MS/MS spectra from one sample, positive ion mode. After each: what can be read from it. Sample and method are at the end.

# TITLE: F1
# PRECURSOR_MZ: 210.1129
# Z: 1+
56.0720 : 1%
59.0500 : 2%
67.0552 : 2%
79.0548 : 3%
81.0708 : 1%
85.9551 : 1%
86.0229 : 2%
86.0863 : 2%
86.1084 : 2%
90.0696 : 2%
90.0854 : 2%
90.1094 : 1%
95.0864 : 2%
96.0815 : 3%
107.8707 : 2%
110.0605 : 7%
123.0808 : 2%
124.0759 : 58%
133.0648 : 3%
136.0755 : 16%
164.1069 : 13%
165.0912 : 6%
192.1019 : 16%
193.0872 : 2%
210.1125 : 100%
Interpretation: Ion C11H16NO3+, likely [M+H]+ of C11H15NO3; structure open. Estimated probability 0.75. Retention 3.3 min.
Fragment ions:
- 210.1125 = precursor
- 192.1019 = C11H14NO2+ loss of H2O
- 165.0912 = C10H13O2+ loss of CH3NO
- 164.1069 = C10H14NO+ loss of CH2O2
- 136.0755 = C8H10NO+ loss of C3H6O2
- 133.0648 = C9H9O+ loss of C2H7NO2
- 124.0759 = C7H10NO+ loss of C4H6O2
- 110.0605 = C6H8NO+
- 96.0815 = C6H10N+
- 79.0548 = C6H7+

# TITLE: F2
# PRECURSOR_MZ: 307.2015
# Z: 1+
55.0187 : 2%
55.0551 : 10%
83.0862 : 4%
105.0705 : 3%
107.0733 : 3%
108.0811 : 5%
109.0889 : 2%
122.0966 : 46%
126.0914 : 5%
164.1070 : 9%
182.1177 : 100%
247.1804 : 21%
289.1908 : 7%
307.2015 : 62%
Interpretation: Ion formula probably C17H27N2O3+. Estimated probability 0.51. Retention 3.4 min.
Fragment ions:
- 307.2015 = precursor
- 289.1908 = C17H25N2O2+ loss of H2O
- 247.1804 = C15H23N2O+ loss of C2H4O2
- 182.1177 = C10H16NO2+
- 164.1070 = C10H14NO+
- 126.0914 = C7H12NO+
- 122.0966 = C8H12N+
- 108.0811 = C7H10N+
- 55.0551 = C4H7+

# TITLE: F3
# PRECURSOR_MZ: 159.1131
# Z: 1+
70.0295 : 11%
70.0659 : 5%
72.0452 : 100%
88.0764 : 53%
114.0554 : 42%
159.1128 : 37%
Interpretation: Composition C7H15N2O2+; not identified further. Estimated probability 1.00. Retention 3.5 min.
Fragment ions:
- 159.1128 = precursor
- 114.0554 = C5H8NO2+ loss of C2H7N
- 88.0764 = C4H10NO+ loss of C3H5NO
- 72.0452 = C3H6NO+ loss of C4H9NO
- 70.0659 = C4H8N+ loss of C3H7NO2
- 70.0295 = C3H4NO+ loss of C4H11NO

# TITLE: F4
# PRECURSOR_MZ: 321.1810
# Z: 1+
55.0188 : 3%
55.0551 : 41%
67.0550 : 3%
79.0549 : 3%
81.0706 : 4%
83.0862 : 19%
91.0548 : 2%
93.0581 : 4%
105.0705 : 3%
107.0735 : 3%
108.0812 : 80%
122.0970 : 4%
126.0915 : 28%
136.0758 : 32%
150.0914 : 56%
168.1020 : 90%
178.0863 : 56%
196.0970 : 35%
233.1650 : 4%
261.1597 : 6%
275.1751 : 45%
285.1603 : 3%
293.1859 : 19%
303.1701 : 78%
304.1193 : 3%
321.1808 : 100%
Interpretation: Ion C17H25N2O4+, likely [M+H]+ of C17H24N2O4; structure open. Estimated probability 0.91. Retention 3.5 min.
Fragment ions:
- 321.1808 = precursor
- 303.1701 = C17H23N2O3+ loss of H2O
- 293.1859 = C16H25N2O3+ loss of CO
- 275.1751 = C16H23N2O2+ loss of CH2O2
- 261.1597 = C15H21N2O2+ loss of C2H4O2
- 233.1650 = C14H21N2O+ loss of C3H4O3
- 196.0970 = C10H14NO3+
- 178.0863 = C10H12NO2+
- 168.1020 = C9H14NO2+
- 150.0914 = C9H12NO+
- 136.0758 = C8H10NO+
- 126.0915 = C7H12NO+
- 122.0970 = C8H12N+
- 108.0812 = C7H10N+
- 83.0862 = C6H11+
- 81.0706 = C6H9+
- 55.0551 = C4H7+

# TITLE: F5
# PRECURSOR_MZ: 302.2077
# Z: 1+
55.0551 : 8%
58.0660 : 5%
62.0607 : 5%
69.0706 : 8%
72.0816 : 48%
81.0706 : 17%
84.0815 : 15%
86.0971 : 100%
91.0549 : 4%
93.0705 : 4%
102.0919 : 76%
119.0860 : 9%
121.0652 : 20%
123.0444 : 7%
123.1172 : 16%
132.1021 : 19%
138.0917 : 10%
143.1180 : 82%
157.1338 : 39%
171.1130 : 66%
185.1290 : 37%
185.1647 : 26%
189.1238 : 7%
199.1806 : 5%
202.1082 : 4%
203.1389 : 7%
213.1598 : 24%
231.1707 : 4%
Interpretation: Ion C14H28N3O4+, likely [M+H]+ of C14H27N3O4; structure open. Estimated probability 0.97. Retention 3.6 min.
Fragment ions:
- 231.1707 = C11H23N2O3+ loss of C3H5NO
- 213.1598 = C11H21N2O2+ loss of C3H7NO2
- 203.1389 = C9H19N2O3+ loss of C5H9NO
- 199.1806 = C11H23N2O+
- 189.1238 = C8H17N2O3+
- 185.1647 = C10H21N2O+
- 185.1290 = C9H17N2O2+
- 171.1130 = C8H15N2O2+
- 157.1338 = C8H17N2O+
- 143.1180 = C7H15N2O+
- 138.0917 = C8H12NO+
- 132.1021 = C6H14NO2+
- 123.1172 = C9H15+
- 123.0444 = C7H7O2+
- 121.0652 = C8H9O+
- 119.0860 = C9H11+
- 102.0919 = C5H12NO+
- 93.0705 = C7H9+
- 86.0971 = C5H12N+
- 84.0815 = C5H10N+
- 81.0706 = C6H9+
- 72.0816 = C4H10N+
- 69.0706 = C5H9+
- 62.0607 = C2H8NO+
- 58.0660 = C3H8N+
- 55.0551 = C4H7+

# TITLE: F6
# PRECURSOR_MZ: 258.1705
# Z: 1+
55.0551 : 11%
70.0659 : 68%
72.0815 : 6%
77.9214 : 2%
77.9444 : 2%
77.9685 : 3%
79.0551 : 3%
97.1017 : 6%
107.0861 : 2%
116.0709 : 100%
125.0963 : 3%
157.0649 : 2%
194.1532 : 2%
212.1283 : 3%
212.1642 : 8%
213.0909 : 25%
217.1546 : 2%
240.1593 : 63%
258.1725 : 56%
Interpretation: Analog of 3-hydroxynonanoyl proline (CCCCCCC(O)CC(=O)N1CCCC1C(=O)O); mass difference -14.0157, -CH2. So [M+H]+ of C13H23NO4. Reads as one CH2 fewer (demethylated form or lower homolog). The scaffold is a hypothesis. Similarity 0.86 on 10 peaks. Retention 3.6 min.
Fragment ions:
- 258.1725 = precursor
- 240.1593 = C13H22NO3+ loss of H2O
- 212.1642 = C12H22NO2+ loss of CH2O2
- 125.0963 = C8H13O+
- 116.0709 = C5H10NO2+
- 107.0861 = C8H11+
- 97.1017 = C7H13+
- 79.0551 = C6H7+
- 70.0659 = C4H8N+
- 55.0551 = C4H7+

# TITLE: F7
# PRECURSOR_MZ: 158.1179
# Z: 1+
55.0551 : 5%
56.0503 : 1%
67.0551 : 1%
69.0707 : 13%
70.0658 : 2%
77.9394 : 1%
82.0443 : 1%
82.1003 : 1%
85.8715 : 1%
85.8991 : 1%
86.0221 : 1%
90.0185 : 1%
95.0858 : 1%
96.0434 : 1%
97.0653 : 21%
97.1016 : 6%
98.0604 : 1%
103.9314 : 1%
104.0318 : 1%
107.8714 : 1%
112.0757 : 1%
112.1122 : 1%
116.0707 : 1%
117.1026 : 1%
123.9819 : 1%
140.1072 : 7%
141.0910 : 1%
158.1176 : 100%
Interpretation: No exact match. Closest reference: 1-(2-Hydroxyethyl)pyrrolidin-2-one, O=C1CCCN1CCO ([M+H]+ 130.0863), shifted by +28.0313 (+C2H4). Ion C8H16NO2+, neutral C8H15NO2. The link is tentative. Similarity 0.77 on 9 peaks. Retention 3.6 min.
Fragment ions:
- 158.1176 = precursor
- 140.1072 = C8H14NO+ loss of H2O
- 112.1122 = C7H14N+ loss of CH2O2
- 112.0757 = C6H10NO+ loss of C2H6O
- 97.1016 = C7H13+ loss of CH3NO2
- 97.0653 = C6H9O+ loss of C2H7NO
- 95.0858 = C7H11+ loss of CH5NO2
- 70.0658 = C4H8N+ loss of C4H8O2
- 69.0707 = C5H9+ loss of C3H7NO2
- 67.0551 = C5H7+ loss of C3H9NO2
- 56.0503 = C3H6N+

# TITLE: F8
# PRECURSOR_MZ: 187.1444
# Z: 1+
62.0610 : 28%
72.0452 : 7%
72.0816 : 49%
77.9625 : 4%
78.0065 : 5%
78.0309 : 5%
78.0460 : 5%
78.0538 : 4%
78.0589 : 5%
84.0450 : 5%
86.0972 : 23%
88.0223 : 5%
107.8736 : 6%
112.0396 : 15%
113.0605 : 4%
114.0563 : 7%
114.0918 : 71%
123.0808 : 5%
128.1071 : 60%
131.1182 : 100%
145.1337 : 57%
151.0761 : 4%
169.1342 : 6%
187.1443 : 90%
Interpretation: Composition C9H19N2O2+; not identified further. Class: Carboxylic acids and derivatives. Estimated probability 1.00. Retention 3.7 min.
Fragment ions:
- 187.1443 = precursor
- 169.1342 = C9H17N2O+ loss of H2O
- 145.1337 = C7H17N2O+ loss of C2H2O
- 131.1182 = C6H15N2O+ loss of C3H4O
- 128.1071 = C7H14NO+ loss of C2H5NO
- 123.0808 = C8H11O+ loss of CH8N2O
- 114.0918 = C6H12NO+ loss of C3H7NO
- 113.0605 = C6H9O2+ loss of C3H10N2
- 86.0972 = C5H12N+
- 84.0450 = C4H6NO+
- 72.0816 = C4H10N+
- 72.0452 = C3H6NO+
- 62.0610 = C2H8NO+

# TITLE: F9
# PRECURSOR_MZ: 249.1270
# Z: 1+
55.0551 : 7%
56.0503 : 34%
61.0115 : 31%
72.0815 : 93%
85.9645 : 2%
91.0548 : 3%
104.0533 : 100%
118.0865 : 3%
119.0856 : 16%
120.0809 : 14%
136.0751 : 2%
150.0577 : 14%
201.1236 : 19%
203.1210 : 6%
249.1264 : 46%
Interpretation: Formula C10H20N2O3S, ion [M+H]+. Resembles met-val (CSCCC(N)C(=O)NC(C(=O)O)C(C)C) but not peak for peak; possibly an isomer. Class: Organic acids and derivatives / Carboxylic acids and derivatives. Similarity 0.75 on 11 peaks. Retention 3.7 min.
Fragment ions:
- 249.1264 = precursor
- 203.1210 = C9H19N2OS+ loss of CH2O2
- 201.1236 = C9H17N2O3+ loss of CH4S
- 136.0751 = C8H10NO+
- 120.0809 = C8H10N+
- 118.0865 = C5H12NO2+
- 104.0533 = C4H10NS+
- 72.0815 = C4H10N+
- 61.0115 = C2H5S+
- 56.0503 = C3H6N+
- 55.0551 = C4H7+

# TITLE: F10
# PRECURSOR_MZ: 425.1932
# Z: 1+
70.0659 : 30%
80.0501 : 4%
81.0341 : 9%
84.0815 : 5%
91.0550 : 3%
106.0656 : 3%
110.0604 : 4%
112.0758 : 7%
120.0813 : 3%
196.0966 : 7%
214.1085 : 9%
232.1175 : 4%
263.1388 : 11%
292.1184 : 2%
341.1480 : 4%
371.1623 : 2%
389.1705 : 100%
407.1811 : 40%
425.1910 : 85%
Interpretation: Ion C20H29N2O8+, likely [M+H]+ of C20H28N2O8; structure open. Class: Carboxylic acids and derivatives. Estimated probability 0.98. Retention 3.7 min.
Ranked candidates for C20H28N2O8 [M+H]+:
- O=C(O)C(Cc1ccccc1)NC(=O)C1CCCN1CC(=O)C(O)C(O)C(O)CO (in silico), p=0.10
- O=C(O)C(Cc1ccccc1)NC(=O)C1CCCN1CC1(O)OC(CO)C(O)C1O (in silico), p=0.09
- none of these, p=0.81
Fragment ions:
- 425.1910 = precursor
- 407.1811 = C20H27N2O7+ loss of H2O
- 389.1705 = C20H25N2O6+ loss of 2 H2O
- 263.1388 = C14H19N2O3+
- 214.1085 = C10H16NO4+
- 196.0966 = C10H14NO3+
- 112.0758 = C6H10NO+
- 110.0604 = C6H8NO+
- 84.0815 = C5H10N+
- 81.0341 = C5H5O+
- 80.0501 = C5H6N+
- 70.0659 = C4H8N+

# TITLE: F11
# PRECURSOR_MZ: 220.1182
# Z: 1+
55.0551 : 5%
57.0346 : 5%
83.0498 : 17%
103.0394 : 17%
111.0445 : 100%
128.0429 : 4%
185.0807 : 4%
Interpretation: Composition C9H18NO5+; not identified further. Estimated probability 0.95. Retention 3.9 min.
Fragment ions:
- 185.0807 = C9H13O4+ loss of H2O + NH3
- 111.0445 = C6H7O2+
- 103.0394 = C4H7O3+
- 83.0498 = C5H7O+
- 57.0346 = C3H5O+
- 55.0551 = C4H7+

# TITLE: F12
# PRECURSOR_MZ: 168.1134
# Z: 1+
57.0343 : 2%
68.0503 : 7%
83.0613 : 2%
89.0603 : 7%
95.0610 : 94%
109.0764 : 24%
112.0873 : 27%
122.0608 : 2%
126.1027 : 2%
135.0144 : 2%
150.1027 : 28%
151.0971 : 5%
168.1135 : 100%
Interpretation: [M+H]+ of C8H13N3O; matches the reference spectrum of CCC(=O)NCCc1c[nH]cn1. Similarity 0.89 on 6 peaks. Retention 3.9 min.
Fragment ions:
- 168.1135 = precursor
- 150.1027 = C8H12N3+ loss of H2O
- 126.1027 = C6H12N3+ loss of C2H2O
- 112.0873 = C5H10N3+ from *NCCc1c[nH]cn1
- 109.0764 = C6H9N2+ loss of C2H5NO
- 95.0610 = C5H7N2+ from *CCc1c[nH]cn1
- 83.0613 = C4H7N2+ from *Cc1c[nH]cn1
- 68.0503 = C4H6N+
- 57.0343 = C3H5O+

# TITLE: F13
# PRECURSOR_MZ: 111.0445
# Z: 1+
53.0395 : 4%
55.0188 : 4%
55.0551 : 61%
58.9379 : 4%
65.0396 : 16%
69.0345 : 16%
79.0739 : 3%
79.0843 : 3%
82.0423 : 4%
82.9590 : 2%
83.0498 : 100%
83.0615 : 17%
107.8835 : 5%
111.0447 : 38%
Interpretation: Composition C6H7O2+; not identified further. Possibly formed in the source. Estimated probability 0.94. Retention 4.0 min.
Fragment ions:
- 111.0447 = precursor
- 83.0498 = C5H7O+ loss of CO
- 69.0345 = C4H5O+ loss of C2H2O
- 65.0396 = C5H5+ loss of CH2O2
- 55.0551 = C4H7+ loss of C2O2
- 55.0188 = C3H3O+ loss of C3H4O

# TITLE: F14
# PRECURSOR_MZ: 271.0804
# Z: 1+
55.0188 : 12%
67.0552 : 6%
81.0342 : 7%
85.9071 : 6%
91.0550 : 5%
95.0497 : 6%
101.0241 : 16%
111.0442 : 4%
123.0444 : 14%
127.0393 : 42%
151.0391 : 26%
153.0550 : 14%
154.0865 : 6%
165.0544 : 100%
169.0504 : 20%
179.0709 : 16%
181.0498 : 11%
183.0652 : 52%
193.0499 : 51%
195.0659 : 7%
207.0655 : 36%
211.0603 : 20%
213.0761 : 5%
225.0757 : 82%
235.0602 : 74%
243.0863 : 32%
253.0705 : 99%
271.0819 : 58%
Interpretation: Ion C12H15O7+, likely [M+H]+ of C12H14O7; structure open. Estimated probability 0.87. Retention 4.0 min.
Fragment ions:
- 271.0819 = precursor
- 253.0705 = C12H13O6+ loss of H2O
- 243.0863 = C11H15O6+ loss of CO
- 235.0602 = C12H11O5+ loss of 2 H2O
- 225.0757 = C11H13O5+ loss of CH2O2
- 213.0761 = C10H13O5+ loss of C2H2O2
- 211.0603 = C10H11O5+ loss of C2H4O2
- 207.0655 = C11H11O4+ loss of CH2O2 + H2O
- 195.0659 = C10H11O4+ loss of C2H4O3
- 193.0499 = C10H9O4+ loss of C2H6O3
- 183.0652 = C9H11O4+ loss of C3H4O3
- 181.0498 = C9H9O4+ loss of C3H6O3
- 179.0709 = C10H11O3+ loss of C2H4O4
- 169.0504 = C8H9O4+
- 165.0544 = C9H9O3+
- 153.0550 = C8H9O3+
- 151.0391 = C8H7O3+
- 127.0393 = C6H7O3+
- 123.0444 = C7H7O2+
- 111.0442 = C6H7O2+
- 101.0241 = C4H5O3+
- 95.0497 = C6H7O+
- 91.0550 = C7H7+
- 81.0342 = C5H5O+
- 67.0552 = C5H7+
- 55.0188 = C3H3O+

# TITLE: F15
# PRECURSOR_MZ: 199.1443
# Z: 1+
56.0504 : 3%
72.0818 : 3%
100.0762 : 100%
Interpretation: Composition C10H19N2O2+; not identified further. Estimated probability 0.99. Retention 4.1 min.
Fragment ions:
- 100.0762 = C5H10NO+ loss of C5H9NO

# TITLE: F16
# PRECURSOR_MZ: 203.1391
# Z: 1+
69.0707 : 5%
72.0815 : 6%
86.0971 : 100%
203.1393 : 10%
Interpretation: Ion C9H19N2O3+, likely [M+H]+ of C9H18N2O3; structure open. Class: Carboxylic acids and derivatives. Estimated probability 0.93. Retention 4.3 min.
Ranked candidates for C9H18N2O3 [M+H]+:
- Ala-Ile, CCC(C)C(NC(=O)C(C)N)C(=O)O, p=0.13
- Ala-Leu, CC(C)CC(NC(=O)C(C)N)C(=O)O, p=0.04
- none of these, p=0.83
Fragment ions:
- 203.1393 = precursor
- 86.0971 = C5H12N+
- 72.0815 = C4H10N+
- 69.0707 = C5H9+

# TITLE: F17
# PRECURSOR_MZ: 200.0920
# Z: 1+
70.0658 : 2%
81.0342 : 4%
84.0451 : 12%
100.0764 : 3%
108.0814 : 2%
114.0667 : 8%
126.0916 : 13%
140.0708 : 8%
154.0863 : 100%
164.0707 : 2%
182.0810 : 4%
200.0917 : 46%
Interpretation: Composition C9H14NO4+; not identified further. Class: Carboxylic acids and derivatives. Estimated probability 1.00. Retention 4.3 min.
Fragment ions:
- 200.0917 = precursor
- 182.0810 = C9H12NO3+ loss of H2O
- 154.0863 = C8H12NO2+ loss of CH2O2
- 140.0708 = C7H10NO2+ loss of C2H4O2
- 126.0916 = C7H12NO+ loss of C2H2O3
- 84.0451 = C4H6NO+
- 81.0342 = C5H5O+

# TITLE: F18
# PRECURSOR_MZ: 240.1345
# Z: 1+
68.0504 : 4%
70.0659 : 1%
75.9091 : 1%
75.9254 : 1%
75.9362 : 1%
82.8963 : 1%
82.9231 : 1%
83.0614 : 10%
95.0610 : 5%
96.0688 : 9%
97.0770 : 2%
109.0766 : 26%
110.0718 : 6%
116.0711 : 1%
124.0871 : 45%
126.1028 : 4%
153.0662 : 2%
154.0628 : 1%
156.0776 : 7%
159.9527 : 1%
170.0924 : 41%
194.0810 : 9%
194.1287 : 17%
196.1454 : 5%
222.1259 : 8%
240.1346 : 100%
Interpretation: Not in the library, but it fragments like N-Acetyl-3-methylhistidine (CC(=O)NC(Cc1cncn1C)C(=O)O) offset by +28.0313 = +C2H4. Formula C11H17N3O3, [M+H]+. Treat the relationship as a lead only. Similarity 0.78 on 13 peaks. Retention 4.5 min.
Fragment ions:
- 240.1346 = precursor
- 196.1454 = C10H18N3O+ loss of CO2
- 194.1287 = C10H16N3O+ loss of CH2O2
- 194.0810 = C10H12NO3+ loss of CH6N2
- 170.0924 = C7H12N3O2+ loss of C4H6O
- 153.0662 = C7H9N2O2+ loss of C4H9NO
- 126.1028 = C6H12N3+
- 124.0871 = C6H10N3+
- 109.0766 = C6H9N2+
- 97.0770 = C5H9N2+
- 95.0610 = C5H7N2+
- 83.0614 = C4H7N2+

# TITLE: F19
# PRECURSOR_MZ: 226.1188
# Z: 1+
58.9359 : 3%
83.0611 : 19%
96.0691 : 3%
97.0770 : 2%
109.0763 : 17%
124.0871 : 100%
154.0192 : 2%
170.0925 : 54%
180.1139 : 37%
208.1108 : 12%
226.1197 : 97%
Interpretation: Ion formula probably C10H16N3O3+. Class: Carboxylic acids and derivatives. Estimated probability 0.87. Retention 4.6 min.
Fragment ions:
- 226.1197 = precursor
- 180.1139 = C9H14N3O+ loss of CH2O2
- 170.0925 = C7H12N3O2+ loss of C3H4O
- 124.0871 = C6H10N3+
- 109.0763 = C6H9N2+
- 83.0611 = C4H7N2+

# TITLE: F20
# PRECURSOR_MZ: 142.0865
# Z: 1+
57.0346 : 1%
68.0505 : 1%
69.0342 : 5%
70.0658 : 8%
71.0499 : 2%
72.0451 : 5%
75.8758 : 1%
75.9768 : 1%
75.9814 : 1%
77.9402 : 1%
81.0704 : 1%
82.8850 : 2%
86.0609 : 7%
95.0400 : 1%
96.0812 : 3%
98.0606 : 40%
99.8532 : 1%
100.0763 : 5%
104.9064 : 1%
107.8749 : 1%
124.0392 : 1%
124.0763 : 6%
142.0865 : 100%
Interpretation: Composition C7H12NO2+; not identified further. Estimated probability 1.00. Retention 4.7 min.
Fragment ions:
- 142.0865 = precursor
- 124.0763 = C7H10NO+ loss of H2O
- 100.0763 = C5H10NO+ loss of C2H2O
- 98.0606 = C5H8NO+ loss of C2H4O
- 96.0812 = C6H10N+ loss of CH2O2
- 86.0609 = C4H8NO+ loss of C3H4O
- 72.0451 = C3H6NO+ loss of C4H6O
- 71.0499 = C4H7O+ loss of C3H5NO
- 70.0658 = C4H8N+ loss of C3H4O2
- 69.0342 = C4H5O+ loss of C3H7NO

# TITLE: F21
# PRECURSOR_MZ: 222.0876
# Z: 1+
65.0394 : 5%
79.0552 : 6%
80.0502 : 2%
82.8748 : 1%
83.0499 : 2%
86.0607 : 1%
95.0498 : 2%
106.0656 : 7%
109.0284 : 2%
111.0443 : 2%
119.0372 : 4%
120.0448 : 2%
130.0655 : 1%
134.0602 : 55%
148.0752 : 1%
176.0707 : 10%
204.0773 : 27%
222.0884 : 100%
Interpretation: Ion formula probably C10H12N3O3+. Estimated probability 0.64. Retention 4.8 min.
Fragment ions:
- 222.0884 = precursor
- 204.0773 = C10H10N3O2+ loss of H2O
- 134.0602 = C8H8NO+ loss of C2H4N2O2
- 120.0448 = C7H6NO+
- 106.0656 = C7H8N+
- 95.0498 = C6H7O+
- 80.0502 = C5H6N+
- 79.0552 = C6H7+
- 65.0394 = C5H5+

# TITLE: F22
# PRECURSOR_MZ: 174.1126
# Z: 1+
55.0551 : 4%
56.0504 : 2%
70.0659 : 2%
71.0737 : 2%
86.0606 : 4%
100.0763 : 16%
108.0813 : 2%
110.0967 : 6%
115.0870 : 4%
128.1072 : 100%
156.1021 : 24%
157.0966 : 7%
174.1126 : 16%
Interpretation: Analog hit: a known compound | CCCCN1CC(O)CC1C(=O)O | [M+H]+ | delta -14.0157 | -CH2. Formula C8H15NO3, [M+H]+. Likely change: one CH2 fewer (demethylated form or lower homolog). The formula is firmer than the structure. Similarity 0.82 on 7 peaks. Retention 4.9 min.
Fragment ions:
- 174.1126 = precursor
- 156.1021 = C8H14NO2+ loss of H2O
- 128.1072 = C7H14NO+ loss of CH2O2
- 110.0967 = C7H12N+ loss of CH2O2 + H2O
- 100.0763 = C5H10NO+ loss of C3H6O2
- 86.0606 = C4H8NO+ loss of C4H8O2

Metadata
Organism or sample type: Homo sapiens
Instrument: Thermo Q Exactive HF hybrid Orbitrap
Preparation in this study: Stool polar metabolite extraction at 10 mg/mL; HILIC (SeQuant ZIC-pHILIC) LC-MS/MS on Thermo Q Exactive HF with data-dependent acquisition.
Study design: Global polar stool metabolomics in children at high risk of peanut allergy, comparing those who developed peanut allergy with those who stayed tolerant. Stool was sampled in infancy and again in mid-childhood from the same children.
Sample metadata: clinical group: not peanut allergic (tolerant); material: feces; allergic infant: Tolerant 8 yrs; chromatography: HILIC; SeQuant ZIC-pHILIC (150 x 2.1 mm,5um)
Project: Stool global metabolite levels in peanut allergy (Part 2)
